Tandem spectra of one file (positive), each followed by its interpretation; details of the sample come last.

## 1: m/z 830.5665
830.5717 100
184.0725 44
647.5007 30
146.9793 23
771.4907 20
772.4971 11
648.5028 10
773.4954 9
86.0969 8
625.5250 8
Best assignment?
Ion formula C46H82NNaO8P+; adduct and structure open. Class: Glycerophospholipids. tR 10.9 min.
Peak assignments: 86.0969 C5H12N+; 771.4907 C43H73NaO8P+; 830.5717 precursor

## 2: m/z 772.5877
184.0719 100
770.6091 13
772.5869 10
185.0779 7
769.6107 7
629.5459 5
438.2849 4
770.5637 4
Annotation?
Ion formula C43H83NO8P+; adduct and structure open. Class: Glycerophospholipids. tR 13.1 min.
Peak assignments: 184.0719 C5H15NO4P+; 772.5869 precursor

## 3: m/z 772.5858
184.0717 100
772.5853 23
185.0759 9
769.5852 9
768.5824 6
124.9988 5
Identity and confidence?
Ion formula C43H83NO8P+; adduct and structure open. Class: Glycerophospholipids. tR 12.6 min.
Peak assignments: 124.9988 C2H6O4P+; 184.0717 C5H15NO4P+; 772.5853 precursor

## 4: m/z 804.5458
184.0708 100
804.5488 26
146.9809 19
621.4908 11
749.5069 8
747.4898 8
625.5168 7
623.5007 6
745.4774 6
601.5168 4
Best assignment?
Ion formula C46H79NO8P+; adduct and structure open. Class: Glycerophospholipids. tR 11.3 min.
Peak assignments: 601.5168 C39H69O4+; 745.4774 C43H70O8P+; 747.4898 C43H72O8P+; 749.5069 C43H74O8P+; 804.5488 precursor

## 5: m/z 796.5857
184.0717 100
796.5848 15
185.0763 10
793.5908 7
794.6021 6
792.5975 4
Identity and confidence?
Ion formula C45H83NO8P+; adduct and structure open. Class: Glycerophospholipids. tR 12.0 min.
Peak assignments: 184.0717 C5H15NO4P+; 796.5848 precursor

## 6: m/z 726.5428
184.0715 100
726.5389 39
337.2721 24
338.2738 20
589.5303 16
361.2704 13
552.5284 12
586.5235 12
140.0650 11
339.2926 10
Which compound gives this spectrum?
Ion formula probably C41H77NO7P+. Class: Glycerophospholipids. tR 10.1 min.
Peak assignments: 184.0715 C5H15NO4P+; 337.2721 C21H37O3+; 361.2704 C23H37O3+; 589.5303 C35H74O4P+; 726.5389 precursor

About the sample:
Mass spectrometer: maXis
This injection: run type: blank
Dataset: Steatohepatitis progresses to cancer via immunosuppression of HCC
